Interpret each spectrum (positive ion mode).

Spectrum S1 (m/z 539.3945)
539.394 999 "C31H55O7+ (precursor)"
245.138 377 "C12H21O5+"
121.101 185 "C9H13+"
163.111 127 "C11H15O+"
139.111 124 "C9H15O+"
227.128 114 "C12H19O4+"
95.085 89 "C7H11+"
135.117 72 "C10H15+"
181.122 68 "C11H17O2+"
81.070 58 "C6H9+"
71.085 51 "C5H11+"
185.117 45 "C10H17O3+"
109.101 43 "C8H13+"
85.101 42 "C6H13+"
145.101 41 "C11H13+"
83.085 38 "C6H11+"
111.117 35 "C8H15+"
123.117 29 "C9H15+"
93.070 29 "C7H9+"
191.106 28 "C12H15O2+"
239.237 26 "C16H31O+"
119.085 24 "C9H11+"
107.085 23 "C8H11+"
97.101 23 "C7H13+"
79.054 20 "C6H7+"
209.117 13
149.095 13
167.106 13
-> Tentative composition C31H55O7+. RT = 11.5 min

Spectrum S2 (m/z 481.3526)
481.352 999 "C28H49O6+ (precursor)"
189.112 185 "C9H17O4+"
83.085 176 "C6H11+"
111.080 138 "C7H11O+"
95.085 75 "C7H11+"
157.086 71 "C8H13O3+"
139.075 71 "C8H11O2+"
81.070 66 "C6H9+"
69.070 44 "C5H9+"
237.221 41 "C16H29O+"
109.101 39 "C8H13+"
135.117 37 "C10H15+"
97.101 36 "C7H13+"
121.101 35 "C9H13+"
143.106 34 "C8H15O2+"
219.211 22 "C16H27+"
125.096 22 "C8H13O+"
123.116 21 "C9H15+"
93.070 18 "C7H9+"
149.132 18 "C11H17+"
107.085 16 "C8H11+"
79.054 15 "C6H7+"
71.085 14 "C5H11+"
123.080 14 "C8H11O+"
111.117 12 "C8H15+"
378.680 12
85.101 10 "C6H13+"
94.014 9
-> Composition C28H49O6+; not identified further. RT = 11.6 min

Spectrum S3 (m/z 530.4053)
311.258 999 "C19H35O3+"
495.368 923 "C29H51O6+ loss of H2O + NH3"
259.154 564 "C13H23O5+"
125.096 291 "C8H13O+"
203.128 241 "C10H19O4+"
227.128 206 "C12H19O4+"
97.101 159 "C7H13+"
189.112 96 "C9H17O4+"
153.091 69 "C9H13O2+"
107.085 66 "C8H11+"
83.085 64 "C6H11+"
135.080 53 "C9H11O+"
171.101 50 "C9H15O3+"
81.070 48 "C6H9+"
135.117 47 "C10H15+"
121.101 44 "C9H13+"
95.085 43 "C7H11+"
237.221 39
109.101 33
157.122 32
481.352 29
185.117 29
93.070 24
123.117 19
111.117 18
219.211 18
149.132 17
137.132 16
-> Ion C29H56NO7+, likely [M+NH4]+ of C29H52O7; structure open. Class: Glycerolipids. RT = 11.8 min

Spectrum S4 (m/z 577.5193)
577.518 999 "C37H69O4+ (precursor)"
95.085 154 "C7H11+"
81.069 121 "C6H9+"
83.085 112 "C6H11+"
109.101 98 "C8H13+"
97.101 86 "C7H13+"
85.101 74 "C6H13+"
121.101 54 "C9H13+"
123.116 51 "C9H15+"
265.252 45 "C18H33O+"
135.116 44 "C10H15+"
239.237 32 "C16H31O+"
111.117 32 "C8H15+"
93.070 21 "C7H9+"
107.085 20 "C8H11+"
149.132 20 "C11H17+"
137.132 17 "C10H17+"
313.273 17 "C19H37O3+"
79.054 14 "C6H7+"
221.226 13 "C16H29+"
125.132 12 "C9H17+"
165.163 11 "C12H21+"
179.106 11 "C11H15O2+"
218.966 10
202.788 10
85.064 10 "C5H9O+"
94.073 10
242.731 9
-> Composition C37H69O4+; not identified further. Class: Glycerolipids. RT = 12.0 min

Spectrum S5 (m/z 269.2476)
69.070 999 "C5H9+"
83.085 919 "C6H11+ loss of C11H22O2"
219.211 791 "C16H27+ loss of CH6O2"
97.101 647 "C7H13+ loss of C10H20O2"
57.070 633 "C4H9+"
135.117 630 "C10H15+ loss of C7H18O2"
121.101 585 "C9H13+ loss of C8H20O2"
95.085 573 "C7H11+ loss of C10H22O2"
81.070 545 "C6H9+ loss of C11H24O2"
149.132 399
237.221 381 "C16H29O+ loss of CH4O"
107.085 365 "C8H11+ loss of C9H22O2"
93.070 358 "C7H9+ loss of C10H24O2"
71.085 352 "C5H11+ loss of C12H22O2"
109.101 316 "C8H13+ loss of C9H20O2"
67.054 299 "C5H7+"
97.064 261 "C6H9O+ loss of C11H24O"
163.148 254
123.117 236 "C9H15+ loss of C8H18O2"
111.080 235 "C7H11O+ loss of C10H22O"
111.117 198 "C8H15+ loss of C9H18O2"
79.054 185 "C6H7+ loss of C11H26O2"
125.096 179 "C8H13O+ loss of C9H20O"
139.112 147 "C9H15O+ loss of C8H18O"
85.101 120 "C6H13+ loss of C11H20O2"
137.132 96 "C10H17+ loss of C7H16O2"
153.127 93 "C10H17O+ loss of C7H16O"
125.132 81 "C9H17+ loss of C8H16O2"
-> Composition C17H33O2+; not identified further. RT = 12.1 min.
Chance of each structure for C17H34O3 [M+H-H2O]+: 0.07 methyl 7-hydroxyhexadecanoate, CCCCCCCCCC(O)CCCCCC(=O)OC; 0.07 methyl 10-hydroxyhexadecanoate, CCCCCCC(O)CCCCCCCCC(=O)OC; 0.06 methyl 8-hydroxyhexadecanoate, CCCCCCCCC(O)CCCCCCC(=O)OC; 0.05 methyl 6-hydroxyhexadecanoate, CCCCCCCCCCC(O)CCCCC(=O)OC; 0.03 methyl 9-hydroxyhexadecanoate, CCCCCCCC(O)CCCCCCCC(=O)OC; 0.72 something else

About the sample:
Mass spectrometer: Orbitrap Fusion Lumos
Study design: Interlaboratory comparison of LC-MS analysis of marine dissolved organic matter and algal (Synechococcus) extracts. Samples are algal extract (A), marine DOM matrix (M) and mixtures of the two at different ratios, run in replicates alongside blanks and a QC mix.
Material: algal extract
Method: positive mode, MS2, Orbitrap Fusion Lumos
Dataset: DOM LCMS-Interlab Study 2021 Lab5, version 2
